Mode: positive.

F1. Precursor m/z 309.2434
55.055	22	C4H7+
67.055	34	C5H7+
69.071	45	C5H9+
81.070	49	C6H9+
83.086	41	C6H11+
93.070	28	C7H9+
95.086	51	C7H11+
107.086	26	C8H11+
109.102	36	C8H13+
121.101	31	C9H13+
123.117	23	C9H15+
133.101	23	C10H13+
135.117	30	C10H15+
275.201	26
277.216	100	C18H29O2+
293.211	30
307.227	26
309.242	44	precursor
Annotation?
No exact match. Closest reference: FA 18:1;O methyl ester ([M+H-H2O]+ 295.2632), shifted by +13.9793 (+O -H2). That gives C19H33O3+. Suggests CH2 oxidized to a carbonyl. The link is tentative. Retention time: 11.1 min.

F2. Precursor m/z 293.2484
67.055	60	C5H7+
69.071	28	C5H9+
81.071	96	C6H9+
83.086	26	C6H11+
93.070	35	C7H9+
95.086	100	C7H11+
107.086	33	C8H11+
109.102	57	C8H13+
111.044	75	C6H7O2+
121.101	43	C9H13+
123.117	36	C9H15+
133.101	25	C10H13+
135.117	34	C10H15+
147.117	20	C11H15+
149.133	21	C11H17+
237.221	22	C16H29O+
265.216	23	C17H29O2+
293.247	50	precursor
What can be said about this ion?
Composition C19H33O2+; not identified further. Confidence 1.00. Retention time: 11.1 min.

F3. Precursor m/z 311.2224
67.055	30	C5H7+
69.071	39	C5H9+
81.071	48	C6H9+
83.086	30	C6H11+
93.070	33	C7H9+
95.086	67	C7H11+
97.102	22	C7H13+
107.086	35	C8H11+
109.102	35	C8H13+
111.044	55	C6H7O2+
121.102	46	C9H13+
135.117	35	C10H15+
237.222	56
265.216	37	C17H29O2+
277.216	63
278.220	22
293.211	100	C18H29O3+
311.222	39	precursor
What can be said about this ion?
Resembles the [M+H]+ spectrum of FA 18:3;O (m/z 295.2268); the precursor differs by +O. Formula C18H30O4, [M+H]+. The link is tentative. Retention time: 11.1 min.

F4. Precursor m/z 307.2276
67.055	25	C5H7+
69.071	29	C5H9+
81.071	48	C6H9+
83.086	23	C6H11+
93.070	28	C7H9+
95.086	52	C7H11+
107.086	31	C8H11+
109.102	34	C8H13+
119.086	20	C9H11+
121.101	36	C9H13+
133.101	21	C10H13+
135.117	30	C10H15+
147.117	21	C11H15+
151.112	24	C10H15O+
161.133	20	C12H17+
275.201	44
277.216	82	C18H29O2+
307.226	100	precursor
Best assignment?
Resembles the [M+H]+ spectrum of FA 18:3;O (m/z 295.2268); the precursor differs by +C. Likely C19H30O3, observed as [M+H]+. The scaffold is a hypothesis. Retention time: 11.1 min.

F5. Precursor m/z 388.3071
67.055	29	C5H7+
69.071	24	C5H9+
81.071	43	C6H9+
83.086	30	C6H11+
95.086	57	C7H11+
97.102	28	C7H13+
109.102	41	C8H13+
121.101	30	C9H13+
123.117	22	C9H15+
125.096	42	C8H13O+
135.117	33	C10H15+
203.128	54	C10H19O4+
231.159	24	C12H23O4+
261.222	38	C18H29O+
289.216	35	C19H29O2+
293.248	100	C19H33O2+
307.227	61	C19H31O3+
339.253	47	C20H35O4+
What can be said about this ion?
Likely formula C21H38O5 ([M+NH4]+, ion C21H42NO5+). Confidence 0.96. Retention time: 11.1 min.

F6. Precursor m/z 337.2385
67.055	20	C5H7+
81.071	21	C6H9+
95.086	23	C7H11+
97.102	14	C7H13+
107.086	14	C8H11+
109.102	25	C8H13+
121.101	19	C9H13+
125.096	15	C8H13O+
135.117	14	C10H15+
151.097	21	C6H15O4+
171.102	20	C9H15O3+
189.068	18
251.201	64	C16H27O2+
277.216	21	C18H29O2+
305.211	100	C19H29O3+
305.246	19
306.214	17
337.237	56	precursor
Identity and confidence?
Composition C20H33O4+; not identified further. Confidence 0.99. Retention time: 11.1 min.

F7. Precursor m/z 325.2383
55.055	38	C4H7+
57.071	32	C4H9+
67.055	52	C5H7+
69.071	100	C5H9+
81.071	98	C6H9+
83.086	70	C6H11+
93.070	34	C7H9+
95.086	97	C7H11+
97.102	40	C7H13+
107.086	31	C8H11+
109.102	58	C8H13+
121.102	36	C9H13+
123.117	34	C9H15+
133.101	42	C10H13+
135.117	30	C10H15+
147.117	31	C11H15+
293.211	30	C18H29O3+
295.263	39
Identity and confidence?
Composition C19H33O4+; not identified further. Confidence 1.00. Retention time: 11.1 min.

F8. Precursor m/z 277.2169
67.055	12	C5H7+
79.055	9	C6H7+
81.071	22	C6H9+
93.070	18	C7H9+
95.086	19	C7H11+
107.086	13	C8H11+
109.102	13	C8H13+
119.086	10	C9H11+
121.102	19	C9H13+
133.101	12	C10H13+
135.117	16	C10H15+
147.117	10	C11H15+
149.133	11	C11H17+
161.133	8	C12H17+
165.128	8	C11H17O+
259.206	13	C18H27O+
275.201	17
277.216	100	precursor
What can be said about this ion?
Composition C18H29O2+; not identified further. Confidence 1.00. Retention time: 11.1 min.

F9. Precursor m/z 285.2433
57.071	25	C4H9+
67.055	16	C5H7+
69.071	30	C5H9+
81.071	34	C6H9+
83.086	34	C6H11+
85.065	25	C5H9O+
95.086	47	C7H11+
97.102	29	C7H13+
109.102	34	C8H13+
111.117	16	C8H15+
121.102	15	C9H13+
123.117	21	C9H15+
135.117	22	C10H15+
217.196	21	C16H25+
235.206	17	C16H27O+
253.217	19
271.227	100
272.231	17
What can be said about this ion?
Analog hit: Methyl 12-hydroxyoctadecanoate | CCCCCCC(O)CCCCCCCCCCC(=O)OC | [M+H]+ | delta -30.0470 | -C2H6. Formula C17H32O3, [M+H]+. The scaffold is a hypothesis. Retention time: 11.1 min.

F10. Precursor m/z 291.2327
67.055	13	C5H7+
69.071	8	C5H9+
81.071	23	C6H9+
93.070	20	C7H9+
95.086	21	C7H11+
107.086	16	C8H11+
109.102	15	C8H13+
119.086	10	C9H11+
121.101	19	C9H13+
133.101	14	C10H13+
135.117	17	C10H15+
147.117	11	C11H15+
149.133	15	C11H17+
161.132	9	C12H17+
163.148	9	C12H19+
263.237	22	C18H31O+
289.216	13
291.232	100	precursor
What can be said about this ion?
Composition C19H31O2+; not identified further. Confidence 1.00. Retention time: 11.2 min.

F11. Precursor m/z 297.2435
57.071	30	C4H9+
67.055	44	C5H7+
69.071	27	C5H9+
81.071	76	C6H9+
83.086	23	C6H11+
93.070	22	C7H9+
95.086	89	C7H11+
97.102	23	C7H13+
107.086	26	C8H11+
109.102	71	C8H13+
113.096	24	C7H13O+
121.101	32	C9H13+
123.117	33	C9H15+
135.117	33	C10H15+
155.107	52	C9H15O2+
186.222	48
265.216	100	C17H29O2+
297.242	44	precursor
Which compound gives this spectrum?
Composition C18H33O3+; not identified further. Confidence 1.00. Retention time: 11.2 min.

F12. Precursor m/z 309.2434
57.071	17	C4H9+
67.055	13	C5H7+
71.086	22	C5H11+
81.071	16	C6H9+
93.070	15	C7H9+
95.086	16	C7H11+
99.081	20	C6H11O+
107.086	12	C8H11+
121.101	10	C9H13+
133.101	10	C10H13+
135.117	11	C10H15+
151.112	17	C10H15O+
165.128	20	C11H17O+
179.143	41	C12H19O+
277.216	100	C18H29O2+
278.220	22
307.225	12
309.242	56	precursor
Identity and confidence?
Composition C19H33O3+; not identified further. Likely class: Fatty Acyls. Confidence 1.00. Retention time: 11.2 min.

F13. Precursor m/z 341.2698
57.071	63	C4H9+
67.055	27	C5H7+
81.071	45	C6H9+
93.070	26	C7H9+
95.086	41	C7H11+
97.102	29	C7H13+
107.086	33	C8H11+
109.102	38	C8H13+
121.101	29	C9H13+
127.112	35	C8H15O+
133.101	28	C10H13+
135.117	26	C10H15+
165.128	30	C11H17O+
179.143	44	C12H19O+
277.216	100	C18H29O2+
291.232	80	C19H31O2+
309.242	95	C19H33O3+
341.267	28	precursor
What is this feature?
Likely formula C20H36O4 ([M+H]+, ion C20H37O4+). Confidence 0.92. Retention time: 11.2 min.

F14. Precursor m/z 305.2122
67.055	23	C5H7+
69.071	20	C5H9+
81.071	40	C6H9+
93.070	23	C7H9+
95.086	47	C7H11+
107.086	29	C8H11+
109.102	30	C8H13+
121.101	33	C9H13+
133.101	23	C10H13+
135.117	28	C10H15+
137.060	57	C8H9O2+
147.117	18	C11H15+
149.133	19	C11H17+
163.112	20	C11H15O+
272.230	31
275.201	25	C18H27O2+
303.232	22
305.211	100	precursor
Identity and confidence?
Composition C19H29O3+; not identified further. Confidence 0.99. Retention time: 11.2 min.

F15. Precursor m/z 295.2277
57.071	41	C4H9+
67.055	55	C5H7+
71.086	51	C5H11+
81.071	100	C6H9+
93.070	40	C7H9+
95.086	95	C7H11+
107.086	35	C8H11+
109.102	69	C8H13+
119.086	38	C9H11+
121.101	43	C9H13+
123.117	41	C9H15+
135.117	38	C10H15+
141.128	41	C9H17O+
155.107	54	C9H15O2+
265.216	71	C17H29O2+
277.216	36	C18H29O2+
293.211	40
295.227	54	precursor
Identity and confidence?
Composition C18H31O3+; not identified further. Confidence 1.00. Retention time: 11.2 min.

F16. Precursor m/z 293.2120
67.055	41	C5H7+
69.071	24	C5H9+
71.086	41	C5H11+
81.071	63	C6H9+
93.070	38	C7H9+
95.086	63	C7H11+
99.081	27	C6H11O+
107.086	30	C8H11+
109.102	46	C8H13+
119.086	22	C9H11+
121.102	41	C9H13+
123.117	24	C9H15+
133.101	27	C10H13+
135.117	30	C10H15+
251.047	44
275.201	37	C18H27O2+
291.232	42
293.211	100	precursor
What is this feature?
Composition C18H29O3+; not identified further. Likely class: Fatty Acyls. Confidence 1.00. Retention time: 11.2 min.

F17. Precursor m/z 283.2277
57.071	22	C4H9+
67.055	31	C5H7+
69.071	35	C5H9+
81.071	49	C6H9+
83.086	28	C6H11+
85.102	36	C6H13+
95.086	54	C7H11+
97.102	34	C7H13+
107.086	24	C8H11+
109.102	35	C8H13+
113.096	45	C7H13O+
121.102	32	C9H13+
123.117	26	C9H15+
135.117	28	C10H15+
215.180	23	C16H23+
217.195	31	C16H25+
233.190	21	C16H25O+
271.227	100
Identity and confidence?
Composition C17H31O3+; not identified further. Confidence 0.99. Retention time: 11.2 min.

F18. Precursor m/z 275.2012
67.055	17	C5H7+
79.055	23	C6H7+
81.071	32	C6H9+
93.070	49	C7H9+
95.086	28	C7H11+
105.070	17	C8H9+
107.086	37	C8H11+
109.102	16	C8H13+
119.086	19	C9H11+
121.102	36	C9H13+
133.101	22	C10H13+
135.117	44	C10H15+
147.117	20	C11H15+
149.133	27	C11H17+
161.133	21	C12H17+
259.206	18
273.326	17
275.201	100	precursor
What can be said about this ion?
Composition C18H27O2+; not identified further. Likely class: Fatty Acyls. Confidence 1.00. Retention time: 11.2 min.

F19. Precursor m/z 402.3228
81.071	30	C6H9+
83.086	15	C6H11+
95.086	37	C7H11+
107.086	14	C8H11+
109.102	29	C8H13+
121.101	12	C9H13+
123.117	19	C9H15+
135.117	17	C10H15+
275.238	18	C19H31O+
293.247	24	C19H33O2+
303.232	58	C20H31O2+
307.263	50	C20H35O2+
321.243	100	C20H33O3+
322.246	23
335.259	13	C21H35O3+
353.269	76	C21H37O4+
371.279	12	C21H39O5+
400.393	17
Best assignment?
Likely formula C22H40O5 ([M+NH4]+, ion C22H44NO5+). Confidence 0.97. Retention time: 11.2 min.

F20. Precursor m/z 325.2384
67.055	49	C5H7+
69.071	51	C5H9+
71.086	35	C5H11+
81.071	98	C6H9+
83.086	47	C6H11+
93.070	55	C7H9+
95.086	100	C7H11+
107.086	47	C8H11+
109.102	69	C8H13+
119.086	36	C9H11+
121.101	48	C9H13+
123.117	42	C9H15+
133.101	42	C10H13+
135.117	40	C10H15+
275.201	54	C18H27O2+
293.211	77	C18H29O3+
307.227	90	C19H31O3+
323.258	68
Which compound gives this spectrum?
Composition C19H33O4+; not identified further. Confidence 1.00. Retention time: 11.2 min.

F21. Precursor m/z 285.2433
57.071	100	C4H9+
67.055	31	C5H7+
69.071	44	C5H9+
81.071	62	C6H9+
83.086	34	C6H11+
93.070	32	C7H9+
95.086	74	C7H11+
97.102	34	C7H13+
109.102	64	C8H13+
111.117	27	C8H15+
121.102	35	C9H13+
123.117	32	C9H15+
127.112	75
135.117	27	C10H15+
217.195	50	C16H25+
235.206	40	C16H27O+
253.217	36
271.227	62
Identity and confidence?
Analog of Methyl 12-hydroxyoctadecanoate (CCCCCCC(O)CCCCCCCCCCC(=O)OC); mass difference -30.0470, -C2H6. Likely C17H32O3, observed as [M+H]+. The formula is firmer than the structure. Retention time: 11.2 min.

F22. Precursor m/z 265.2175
55.019	15	C3H3O+
67.055	42	C5H7+
69.071	36	C5H9+
79.055	16	C6H7+
81.071	62	C6H9+
93.070	32	C7H9+
95.086	57	C7H11+
107.086	27	C8H11+
109.102	37	C8H13+
121.102	39	C9H13+
123.117	23	C9H15+
135.117	26	C10H15+
139.112	54	C9H15O+
149.133	16	C11H17+
233.190	16	C16H25O+
247.206	22	C17H27O+
263.237	15
265.216	100	precursor
What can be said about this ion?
Composition C17H29O2+; not identified further. Likely class: Fatty Acyls. Confidence 1.00. Retention time: 11.2 min.

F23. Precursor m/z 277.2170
57.071	13	C4H9+
67.055	13	C5H7+
71.086	9	C5H11+
79.055	9	C6H7+
81.071	17	C6H9+
93.070	15	C7H9+
95.086	15	C7H11+
107.086	13	C8H11+
109.102	12	C8H13+
121.102	10	C9H13+
133.101	11	C10H13+
135.117	11	C10H15+
147.117	10	C11H15+
151.112	12	C10H15O+
161.133	9	C12H17+
179.143	16	C12H19O+
259.206	9	C18H27O+
277.216	100	precursor
What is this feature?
Composition C18H29O2+; not identified further. Confidence 1.00. Retention time: 11.2 min.

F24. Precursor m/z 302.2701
57.071	38	C4H9+
69.071	22	C5H9+
81.071	40	C6H9+
83.086	29	C6H11+
95.086	55	C7H11+
107.086	22	C8H11+
109.102	43	C8H13+
119.086	26	C9H11+
121.102	24	C9H13+
123.117	23	C9H15+
127.112	36	C8H15O+
133.101	28	C10H13+
135.117	22	C10H15+
147.117	23	C11H15+
217.195	29	C16H25+
235.206	30	C16H27O+
253.216	47	C16H29O2+
271.227	100	C16H31O3+
Identity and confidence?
Composition C17H36NO3+; not identified further. Confidence 1.00. Retention time: 11.2 min.

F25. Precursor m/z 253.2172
57.071	94	C4H9+
67.055	50	C5H7+
69.071	51	C5H9+
71.086	30	C5H11+
81.071	86	C6H9+
83.086	38	C6H11+
93.070	25	C7H9+
95.086	100	C7H11+
97.102	32	C7H13+
109.102	87	C8H13+
121.101	33	C9H13+
123.117	41	C9H15+
127.112	58
135.117	26	C10H15+
207.211	24	C15H27+
217.195	35	C16H25+
235.206	31	C16H27O+
253.216	50	precursor
What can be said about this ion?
Level 3: related to the [M+H-2H2O]+ ion of 8-hydroxy-8-(3-octyloxiran-2-yl)octanoic acid, CCCCCCCCC1OC1C(O)CCCCCCC(=O)O, with -C2H2 (-26.0157 Da). Ion formula C16H29O2+. Treat the relationship as a lead only. Possibly an in-source product of F21. Retention time: 11.2 min.

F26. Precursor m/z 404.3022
67.055	20	C5H7+
69.071	20	C5H9+
81.070	30	C6H9+
83.086	23	C6H11+
95.086	37	C7H11+
107.086	23	C8H11+
109.102	91	C8H13+
121.102	18	C9H13+
123.117	32	C9H15+
127.112	44	C8H15O+
133.101	47	C10H13+
151.112	69	C10H15O+
183.138	44	C11H19O2+
201.149	100	C11H21O3+
303.232	16	C20H31O2+
307.263	31	C20H35O2+
308.266	19
321.243	17	C20H33O3+
Identity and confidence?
Likely formula C21H38O6 ([M+NH4]+, ion C21H42NO6+). Confidence 0.94. Retention time: 11.2 min.

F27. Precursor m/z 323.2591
67.055	16	C5H7+
69.071	18	C5H9+
81.071	35	C6H9+
83.086	17	C6H11+
93.070	22	C7H9+
95.086	35	C7H11+
107.086	21	C8H11+
109.102	18	C8H13+
121.102	17	C9H13+
133.101	12	C10H13+
135.117	15	C10H15+
147.117	13	C11H15+
275.201	13	C18H27O2+
289.216	23	C19H29O2+
290.220	14
291.232	43	C19H31O2+
293.211	20	C18H29O3+
323.258	100	precursor
What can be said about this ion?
Composition C20H35O3+; not identified further. Confidence 1.00. Retention time: 11.2 min.

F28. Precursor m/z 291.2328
67.055	16	C5H7+
69.071	11	C5H9+
79.055	12	C6H7+
81.071	28	C6H9+
93.071	30	C7H9+
95.086	29	C7H11+
107.086	25	C8H11+
109.102	20	C8H13+
119.086	16	C9H11+
121.102	29	C9H13+
133.101	18	C10H13+
135.117	28	C10H15+
147.117	17	C11H15+
149.133	24	C11H17+
161.133	13	C12H17+
163.148	12	C12H19+
289.216	28
291.232	100	precursor
Annotation?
Composition C19H31O2+; not identified further. Likely class: Fatty Acyls. Confidence 1.00. Retention time: 11.3 min.

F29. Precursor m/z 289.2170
79.055	12	C6H7+
81.071	22	C6H9+
93.070	25	C7H9+
95.086	21	C7H11+
105.070	17	C8H9+
107.086	23	C8H11+
109.102	14	C8H13+
119.086	20	C9H11+
121.102	28	C9H13+
133.101	21	C10H13+
135.117	28	C10H15+
145.101	12	C11H13+
147.117	21	C11H15+
149.133	21	C11H17+
159.117	12	C12H15+
161.133	17	C12H17+
173.133	12	C13H17+
289.216	100	precursor
Identity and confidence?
Composition C19H29O2+; not identified further. Confidence 1.00. May be an in-source fragment of F27. Retention time: 11.3 min.

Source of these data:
Listed for the study as a whole: Synechococcus, environmental samples
Instrument: Q Exactive HF-X
Preparation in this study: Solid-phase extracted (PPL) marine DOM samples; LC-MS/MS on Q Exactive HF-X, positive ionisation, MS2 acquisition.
Method: positive mode, MS2, Q Exactive HF-X
Study: DOM Interlab-LCMS 2021 - lab 18
Keywords: DOM, Interlab LCMS
